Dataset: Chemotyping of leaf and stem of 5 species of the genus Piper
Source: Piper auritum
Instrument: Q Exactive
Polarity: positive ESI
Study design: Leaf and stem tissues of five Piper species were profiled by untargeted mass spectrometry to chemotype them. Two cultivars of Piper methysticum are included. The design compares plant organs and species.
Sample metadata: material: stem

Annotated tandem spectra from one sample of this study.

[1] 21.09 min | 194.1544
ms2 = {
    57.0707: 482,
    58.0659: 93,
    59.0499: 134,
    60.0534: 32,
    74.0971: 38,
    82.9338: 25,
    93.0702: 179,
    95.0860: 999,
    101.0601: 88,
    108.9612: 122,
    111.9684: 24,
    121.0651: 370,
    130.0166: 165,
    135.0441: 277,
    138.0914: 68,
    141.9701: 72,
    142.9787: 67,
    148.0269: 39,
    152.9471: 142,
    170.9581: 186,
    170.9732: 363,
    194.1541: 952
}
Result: Ion formula C12H20NO+; adduct and structure open. Estimated probability 1.00.
Assigned peaks: 194.1541 C12H20NO+ (precursor); 138.0914 C8H12NO+ loss of C4H8; 121.0651 C8H9O+ loss of C4H11N; 95.0860 C7H11+ loss of C5H9NO; 93.0702 C7H9+ loss of C5H11NO; 59.0499 C3H7O+ loss of C9H13N; 58.0659 C3H8N+ loss of C9H12O; 57.0707 C4H9+ loss of C8H11NO

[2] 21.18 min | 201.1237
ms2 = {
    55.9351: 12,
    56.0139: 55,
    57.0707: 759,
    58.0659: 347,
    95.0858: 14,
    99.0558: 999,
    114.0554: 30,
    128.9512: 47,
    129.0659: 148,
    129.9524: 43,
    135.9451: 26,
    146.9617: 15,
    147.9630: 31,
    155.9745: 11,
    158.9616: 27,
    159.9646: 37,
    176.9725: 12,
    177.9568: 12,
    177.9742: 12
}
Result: Ion formula C9H17N2O3+; adduct and structure open. Estimated probability 0.98.
Assigned peaks: 129.0659 C5H9N2O2+ loss of C4H8O; 99.0558 C4H7N2O+ loss of C5H10O2; 58.0659 C3H8N+ loss of C6H9NO3; 57.0707 C4H9+ loss of C5H8N2O3; 56.0139 C2H2NO+ loss of C7H15NO2

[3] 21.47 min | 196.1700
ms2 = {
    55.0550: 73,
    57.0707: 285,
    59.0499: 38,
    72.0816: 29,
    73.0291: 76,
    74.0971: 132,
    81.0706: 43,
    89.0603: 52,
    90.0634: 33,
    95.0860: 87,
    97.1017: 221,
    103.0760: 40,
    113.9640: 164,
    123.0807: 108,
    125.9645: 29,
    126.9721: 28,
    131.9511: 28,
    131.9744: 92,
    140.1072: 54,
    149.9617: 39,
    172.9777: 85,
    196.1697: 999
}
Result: Ion formula C12H22NO+; adduct and structure open. Estimated probability 0.92.
Assigned peaks: 196.1697 C12H22NO+ (precursor); 140.1072 C8H14NO+ loss of C4H8; 123.0807 C8H11O+ loss of C4H11N; 97.1017 C7H13+ loss of C5H9NO; 95.0860 C7H11+ loss of C5H11NO; 81.0706 C6H9+ loss of C6H13NO; 74.0971 C4H12N+ loss of C8H10O; 72.0816 C4H10N+ loss of C8H12O; 59.0499 C3H7O+ loss of C9H15N; 57.0707 C4H9+ loss of C8H13NO; 55.0550 C4H7+ loss of C8H15NO
Ranked candidates for C12H21NO [M+H]+: Cornifronin A, CCCCC(C)C=C(C)C=CC(N)=O, p=14%; other, p=86%

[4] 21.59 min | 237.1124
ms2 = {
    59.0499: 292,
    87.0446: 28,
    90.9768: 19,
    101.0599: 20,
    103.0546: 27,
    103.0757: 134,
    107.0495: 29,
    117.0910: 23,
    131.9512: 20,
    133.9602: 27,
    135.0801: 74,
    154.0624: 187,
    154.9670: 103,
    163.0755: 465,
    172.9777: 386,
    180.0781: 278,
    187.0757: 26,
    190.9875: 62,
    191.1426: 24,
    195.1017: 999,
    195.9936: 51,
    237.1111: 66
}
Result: Likely formula C13H16O4 ([M+H]+, ion C13H17O4+). Class: Phenol esters. Estimated probability 0.98.
Assigned peaks: 237.1111 C13H17O4+ (precursor); 195.1017 C11H15O3+ loss of C2H2O; 180.0781 C10H12O3+•; 163.0755 C10H11O2+ loss of C3H6O2; 154.0624 C8H10O3+•; 135.0801 C9H11O+ loss of C4H6O3; 103.0757 C5H11O2+ loss of C8H6O2; 59.0499 C3H7O+ loss of C10H10O3
Ranked candidates for C13H16O4 [M+H]+: [2,6-dimethoxy-4-[(E)-prop-1-enyl]phenyl] acetate, CC=Cc1cc(OC)c(OC(C)=O)c(OC)c1, p=23%; other, p=77%

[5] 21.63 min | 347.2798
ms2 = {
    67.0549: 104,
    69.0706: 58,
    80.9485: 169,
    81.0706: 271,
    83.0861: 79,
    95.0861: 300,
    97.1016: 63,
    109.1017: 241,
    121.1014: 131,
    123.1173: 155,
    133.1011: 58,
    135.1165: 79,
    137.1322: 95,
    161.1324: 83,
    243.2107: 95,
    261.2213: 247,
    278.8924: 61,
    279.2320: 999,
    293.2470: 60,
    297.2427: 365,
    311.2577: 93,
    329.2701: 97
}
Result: Likely formula C19H38O5 ([M+H]+, ion C19H39O5+). Class: Fatty Acyls. Estimated probability 0.97.
Assigned peaks: 311.2577 C19H35O3+ loss of 2 H2O; 297.2427 C18H33O3+ loss of CH6O2; 293.2470 C19H33O2+ loss of 3 H2O; 279.2320 C18H31O2+ loss of CH8O3; 261.2213 C18H29O+ loss of CH10O4; 243.2107 C18H27+ loss of CH12O5; 161.1324 C12H17+ loss of C7H22O5; 137.1322 C10H17+; 135.1165 C10H15+; 133.1011 C10H13+; 123.1173 C9H15+; 121.1014 C9H13+; 109.1017 C8H13+; 97.1016 C7H13+; 95.0861 C7H11+; 83.0861 C6H11+; 81.0706 C6H9+; 69.0706 C5H9+; 67.0549 C5H7+
Ranked candidates for C19H38O5 [M+H]+: methyl 9,10,18-trihydroxyoctadecanoate, COC(=O)CCCCCCCC(O)C(O)CCCCCCCCO, p=4%; 9,18-dihydroxy-10-methoxyoctadecanoic acid, COC(CCCCCCCCO)C(O)CCCCCCCC(=O)O, p=4%; 10,18-dihydroxy-9-methoxyoctadecanoic acid, COC(CCCCCCCC(=O)O)C(O)CCCCCCCCO, p=4%; other, p=88%

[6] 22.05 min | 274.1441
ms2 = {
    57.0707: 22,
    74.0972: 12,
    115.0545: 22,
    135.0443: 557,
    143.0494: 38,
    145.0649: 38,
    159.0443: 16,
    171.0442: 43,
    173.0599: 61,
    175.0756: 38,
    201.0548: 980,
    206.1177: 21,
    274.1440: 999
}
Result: [M+H]+ of Piperlonguminine (C16H19NO3); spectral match. CC(C)CNC(=O)C=CC=Cc1ccc2c(c1)OCO2.
Assigned peaks: 274.1440 C16H20NO3+ (precursor); 206.1177 C12H16NO2+ loss of C4H4O; 201.0548 C12H9O3+ (*C(=O)C=CC=Cc1ccc2c(c1)OCO2); 175.0756 C11H11O2+ (*C=CC=Cc1ccc2c(c1)OCO2); 173.0599 C11H9O2+ (*C=CC=Cc1ccc2c(c1)OCO2); 171.0442 C11H7O2+ loss of C5H13NO; 159.0443 C10H7O2+ loss of C6H13NO; 145.0649 C10H9O+ loss of C6H11NO2; 143.0494 C10H7O+ loss of C6H13NO2; 135.0443 C8H7O2+ loss of C8H13NO; 115.0545 C9H7+ loss of C7H13NO3; 74.0972 C4H12N+ (*NCC(C)C); 57.0707 C4H9+ (*CC(C)C)

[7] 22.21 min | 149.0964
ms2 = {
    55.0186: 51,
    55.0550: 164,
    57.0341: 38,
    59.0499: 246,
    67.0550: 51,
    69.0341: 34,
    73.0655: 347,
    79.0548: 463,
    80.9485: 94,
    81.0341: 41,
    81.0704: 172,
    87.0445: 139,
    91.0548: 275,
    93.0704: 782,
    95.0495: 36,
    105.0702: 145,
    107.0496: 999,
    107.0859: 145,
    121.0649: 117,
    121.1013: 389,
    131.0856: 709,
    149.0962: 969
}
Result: Ion formula C10H13O+; adduct and structure open. Estimated probability 1.00.
Assigned peaks: 149.0962 C10H13O+ (precursor); 131.0856 C10H11+ loss of H2O; 121.1013 C9H13+ loss of CO; 121.0649 C8H9O+ loss of C2H4; 107.0859 C8H11+ loss of C2H2O; 107.0496 C7H7O+ loss of C3H6; 105.0702 C8H9+ loss of C2H4O; 93.0704 C7H9+ loss of C3H4O; 91.0548 C7H7+ loss of C3H6O; 81.0704 C6H9+ loss of C4H4O; 81.0341 C5H5O+ loss of C5H8; 79.0548 C6H7+ loss of C4H6O; 73.0655 C4H9O+ loss of C6H4; 67.0550 C5H7+ loss of C5H6O; 59.0499 C3H7O+ loss of C7H6; 55.0550 C4H7+ loss of C6H6O; 55.0186 C3H3O+ loss of C7H10

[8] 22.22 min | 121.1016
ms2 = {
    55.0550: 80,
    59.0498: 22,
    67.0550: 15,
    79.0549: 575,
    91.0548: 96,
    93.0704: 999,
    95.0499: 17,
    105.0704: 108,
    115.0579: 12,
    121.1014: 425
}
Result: Ion formula C9H13+; adduct and structure open. Estimated probability 1.00.
Assigned peaks: 121.1014 C9H13+ (precursor); 105.0704 C8H9+ loss of CH4; 93.0704 C7H9+ loss of C2H4; 91.0548 C7H7+ loss of C2H6; 79.0549 C6H7+ loss of C3H6; 55.0550 C4H7+ loss of C5H6

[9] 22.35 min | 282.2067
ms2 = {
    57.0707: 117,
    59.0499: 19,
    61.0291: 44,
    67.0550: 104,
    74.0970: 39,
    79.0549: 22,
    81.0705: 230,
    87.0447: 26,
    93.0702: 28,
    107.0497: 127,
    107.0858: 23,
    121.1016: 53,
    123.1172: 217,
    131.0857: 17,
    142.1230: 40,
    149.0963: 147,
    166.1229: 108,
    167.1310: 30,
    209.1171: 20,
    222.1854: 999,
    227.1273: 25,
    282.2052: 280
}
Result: Likely formula C16H27NO3 ([M+H]+, ion C16H28NO3+). Estimated probability 0.94.
Assigned peaks: 282.2052 C16H28NO3+ (precursor); 222.1854 C14H24NO+ loss of C2H4O2; 166.1229 C10H16NO+ loss of C6H12O2; 149.0963 C10H13O+ loss of C6H15NO2; 123.1172 C9H15+ loss of C7H13NO3; 121.1016 C9H13+ loss of C7H15NO3; 107.0497 C7H7O+ loss of C9H21NO2; 81.0705 C6H9+; 67.0550 C5H7+; 61.0291 C2H5O2+; 57.0707 C4H9+
Ranked candidates for C16H27NO3 [M+H]+: CC(=O)OCCCCCC=CC=CC(=O)NCC(C)C (in silico), p=17%; [1-(2-methylpropylamino)-1-oxodeca-6,8-dien-3-yl] acetate, CC=CC=CCCC(CC(=O)NCC(C)C)OC(C)=O, p=7%; other, p=76%

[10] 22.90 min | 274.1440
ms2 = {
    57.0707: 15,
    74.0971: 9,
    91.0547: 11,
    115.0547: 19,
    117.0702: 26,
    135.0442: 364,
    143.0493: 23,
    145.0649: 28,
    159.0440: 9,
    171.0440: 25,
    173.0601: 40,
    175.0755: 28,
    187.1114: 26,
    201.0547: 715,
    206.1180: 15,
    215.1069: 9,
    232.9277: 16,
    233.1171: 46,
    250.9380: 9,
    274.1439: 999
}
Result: Piperlonguminine, C16H19NO3, [M+H]+, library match (level 2). SMILES CC(C)CNC(=O)C=CC=Cc1ccc2c(c1)OCO2 Stereochemistry is not determined.
Assigned peaks: 274.1439 C16H20NO3+ (precursor); 206.1180 C12H16NO2+ loss of C4H4O; 201.0547 C12H9O3+ (*C(=O)C=CC=Cc1ccc2c(c1)OCO2); 175.0755 C11H11O2+ (*C=CC=Cc1ccc2c(c1)OCO2); 173.0601 C11H9O2+ (*C=CC=Cc1ccc2c(c1)OCO2); 171.0440 C11H7O2+ loss of C5H13NO; 159.0440 C10H7O2+ loss of C6H13NO; 145.0649 C10H9O+ loss of C6H11NO2; 143.0493 C10H7O+ loss of C6H13NO2; 135.0442 C8H7O2+ loss of C8H13NO; 117.0702 C9H9+ loss of C7H11NO3; 115.0547 C9H7+ loss of C7H13NO3; 74.0971 C4H12N+ (*NCC(C)C); 57.0707 C4H9+ (*CC(C)C)

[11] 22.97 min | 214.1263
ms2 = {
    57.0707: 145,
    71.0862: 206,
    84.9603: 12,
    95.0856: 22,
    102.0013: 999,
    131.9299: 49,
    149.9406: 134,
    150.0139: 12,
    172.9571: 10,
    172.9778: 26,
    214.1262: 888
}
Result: C11H19NOS, seen as [M+H]+; assigned to Octhilinone, CCCCCCCCn1sccc1=O. Estimated probability 0.96.
Assigned peaks: 214.1262 C11H20NOS+ (precursor); 102.0013 C3H4NOS+ loss of C8H16; 71.0862 C5H11+ (*CCCCC); 57.0707 C4H9+ (*CCCC)
Ranked candidates for C11H19NOS [M+H]+: Octhilinone, CCCCCCCCn1sccc1=O, p=96%; other, p=4%

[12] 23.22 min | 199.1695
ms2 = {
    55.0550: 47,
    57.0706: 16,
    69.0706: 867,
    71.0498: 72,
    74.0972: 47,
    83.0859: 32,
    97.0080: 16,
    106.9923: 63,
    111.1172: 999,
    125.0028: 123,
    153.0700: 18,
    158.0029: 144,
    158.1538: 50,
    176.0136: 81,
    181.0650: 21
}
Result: Ion formula C12H23O2+; adduct and structure open. Estimated probability 1.00.
Assigned peaks: 111.1172 C8H15+ loss of C4H8O2; 71.0498 C4H7O+ loss of C8H16O; 69.0706 C5H9+ loss of C7H14O2; 55.0550 C4H7+ loss of C8H16O2
Ranked candidates for C12H24O3 [M+H-H2O]+: CC(C)C(=O)OCC(C)(C)C(O)C(C)C, p=14%; other, p=86%
